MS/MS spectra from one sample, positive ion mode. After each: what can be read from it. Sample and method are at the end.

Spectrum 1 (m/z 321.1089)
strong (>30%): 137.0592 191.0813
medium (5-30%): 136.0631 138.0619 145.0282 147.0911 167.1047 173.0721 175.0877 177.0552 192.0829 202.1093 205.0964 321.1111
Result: Unassigned. Retention time: 218 s.

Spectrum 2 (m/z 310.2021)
strong (>30%): 113.0594 [C6H9O2+] 119.0847 [C9H11+] 133.1005 [C10H13+] 161.0964 [C11H13O+] 251.1284 [C14H19O4+ (C3H9N lost)]
medium (5-30%): 105.0691 [C8H9+] 120.0806 [C8H10N+] 137.0584 147.0796 [C10H11O+] 189.0924 207.1004 245.1180 252.1293 308.2249
Result: Composition C17H28NO4+; not identified further. Retention time: 247 s.

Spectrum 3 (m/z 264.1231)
strong (>30%): 99.0441 [C5H7O2+] 120.0808 [C8H10N+]
medium (5-30%): 103.0543 [C8H7+] 107.0482 [C7H7O+] 121.0843 136.0606 [C4H10NO4+] 144.0806 [C10H10N+] 149.0622 166.0850 218.1515
weak (<5%): 143.0891 207.0910 217.0403 262.1654
Result: C14H18NO4+; most likely C14H17NO4 as [M+H]+. No structure assigned. Likely class: Carboxylic acids and derivatives. Retention time: 231 s.
Candidates for C14H17NO4 [M+H]+, with the chance of each: 2-(4-oxopentanoylamino)-3-phenylpropanoic acid, CC(=O)CCC(=O)NC(Cc1ccccc1)C(=O)O 0.20; 2-(5-oxopentanoylamino)-3-phenylpropanoic acid, O=CCCCC(=O)NC(Cc1ccccc1)C(=O)O 0.19; not listed 0.61

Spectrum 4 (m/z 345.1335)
strong (>30%): 137.0594 161.0599 [C10H9O2+] 225.0911 [C15H13O2+] 253.0866 [C16H13O3+ (C3H8O3 lost)] 267.1017 [C17H15O3+ (C2H6O3 lost)] 285.1124 [C17H17O4+ (C2H4O2 lost)]
medium (5-30%): 193.0655 [C14H9O+] 202.1062 203.0700 [C12H11O3+] 221.0591 254.0895 270.0925 286.1154 326.1645
Result: Composition C19H21O6+; not identified further. Retention time: 231 s.

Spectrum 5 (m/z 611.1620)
strong (>30%): 341.0667 [C18H13O7+] 353.0665 [C19H13O7+] 371.0778 [C19H15O8+] 395.0769 407.0768 419.0743 425.0883 437.0873 443.0979 [C22H19O10+] 455.0972 473.1083 [C23H21O11+] 497.1121 [C18H25O16+] 557.1303 [C27H25O13+ (3 H2O lost)]
medium (5-30%): 474.1089
Result: Composition C27H31O16+; not identified further. Retention time: 192 s.

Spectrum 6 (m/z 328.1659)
strong (>30%): 125.0708 [C6H9N2O+] 137.0593 158.0965 [C11H12N+] 171.0773 [C7H11N2O3+]
medium (5-30%): 120.0821 130.0629 144.0806 [C10H10N+] 159.0997 168.0791 [C9H12O3+•] 185.1077 [C12H13N2+] 196.0786 212.1117 213.1257 [C13H15N3+•] 281.1854
Result: C18H22N3O3+; most likely C18H21N3O3 as [M+H]+. No structure assigned. Likely class: Harmala alkaloids. Retention time: 215 s.
Candidates for C18H21N3O3 [M+H]+, with the chance of each: CC1NC(C(=O)N2CCCC2C(=O)O)Cc2c1[nH]c1ccccc21 (in silico) 0.17; not listed 0.83

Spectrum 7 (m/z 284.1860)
strong (>30%): 135.0808 [C9H11O+] 137.0595 152.0835 [C9H12O2+•] 225.1120 [C12H17O4+ (C3H9N lost)]
medium (5-30%): 107.0852 [C8H11+] 179.1058 226.1150 269.1285
weak (<5%): 138.0624 153.0881 163.0742 223.0884 251.1180 267.1129
Result: Composition C15H26NO4+; not identified further. Retention time: 216 s.

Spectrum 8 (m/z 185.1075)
strong (>30%): 144.0805 [C10H10N+ (C2H3N lost)] 185.1076 [C12H13N2+ (precursor)]
medium (5-30%): 115.0539 [C9H7+ (C3H6N2 lost)] 117.0692 [C9H9+ (C3H4N2 lost)] 141.0696 [C11H9+ (CH4N2 lost)] 142.0649 [C10H8N+ (C2H5N lost)] 143.0718 145.0839 158.0966 [C11H12N+ (HCN lost)] 167.0728 [C12H9N+•] 168.0805 [C12H10N+ (NH3 lost)] 169.0767 [C11H9N2+ (CH4 lost)] 170.0837 [C11H10N2+•]
weak (<5%): 130.0646 [C9H8N+ (C3H5N lost)]
Result: Composition C12H13N2+; not identified further. Retention time: 196 s.

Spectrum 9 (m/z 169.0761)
strong (>30%): 169.0764 [C11H9N2+ (precursor)]
medium (5-30%): 115.0539 [C9H7+ (C2H2N2 lost)] 142.0659 [C10H8N+ (HCN lost)]
weak (<5%): 116.0566 129.0589 140.0495 [C10H6N+ (CH3N lost)] 141.0561 143.0684 154.0672 155.0735
Result: C11H9N2+; most likely C11H8N2 as [M+H]+. No structure assigned. Retention time: 185 s.
Candidates for C11H8N2 [M+H]+, with the chance of each: Norharman, c1ccc2c(c1)[nH]c1cnccc12 0.17; Carboline, c1ccc2c(c1)[nH]c1ncccc12 0.07; 1H-perimidine, C1=Nc2cccc3cccc(c23)N1 0.05; not listed 0.71

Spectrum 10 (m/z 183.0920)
strong (>30%): 183.0917 [C12H11N2+ (precursor)]
medium (5-30%): 115.0542 [C9H7+ (C3H4N2 lost)] 142.0650 [C10H8N+ (C2H3N lost)] 168.0683 [C11H8N2+•]
weak (<5%): 116.0554 129.0700 [C10H9+ (C2H2N2 lost)] 140.0497 [C10H6N+ (C2H5N lost)] 141.0566 143.0702 155.0695 156.0809 [C11H10N+ (HCN lost)] 166.0653 [C12H8N+ (NH3 lost)] 167.0673 181.0773
Result: Composition C12H11N2+; not identified further. Retention time: 204 s.

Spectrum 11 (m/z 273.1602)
strong (>30%): 144.0807 [C10H10N+] 156.0801 [C11H10N+] 168.0807 [C12H10N+] 182.0849 [C12H10N2+•] 183.0910 196.1121 [C14H14N+ (C2H7NO2 lost)] 200.1435 [C14H18N+ (C2H3NO2 lost)] 225.1386 [C15H17N2+ (CH4O2 lost)] 256.1346 271.1438
medium (5-30%): 130.0650 [C9H8N+] 154.0654 [C11H8N+] 181.0875 214.0863 [C13H12NO2+ (C3H9N lost)]
Result: C16H21N2O2+; most likely C16H20N2O2 as [M+H]+. No structure assigned. Retention time: 242 s.
Candidates for C16H20N2O2 [M+H]+, with the chance of each: CC(C)CC1NC(C(=O)O)Cc2c1[nH]c1ccccc21 0.25; CCCCC1NC(C(=O)O)Cc2c1[nH]c1ccccc21 0.06; CC(C)=CCc1[nH]c2ccccc2c1CC(N)C(=O)O 0.04; not listed 0.65

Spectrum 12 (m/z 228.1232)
strong (>30%): 114.0546 [C5H8NO2+] 182.1168 [C10H16NO2+ (CH2O2 lost)]
medium (5-30%): 95.0867 112.1136 113.0480 125.0988 126.0549 [C6H8NO2+] 149.0953 [C10H13O+ (CH5NO3 lost)] 181.0784 183.1244 184.1687 199.0859 209.1098 228.1223 [C11H18NO4+ (precursor)]
Result: Composition C11H18NO4+; not identified further. Retention time: 206 s.

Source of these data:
Source given for the study: food metagenome
Acquired on: maXis
Sample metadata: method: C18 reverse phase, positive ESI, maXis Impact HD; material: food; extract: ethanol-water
Study: GFOP - Food - Plate1-26;28
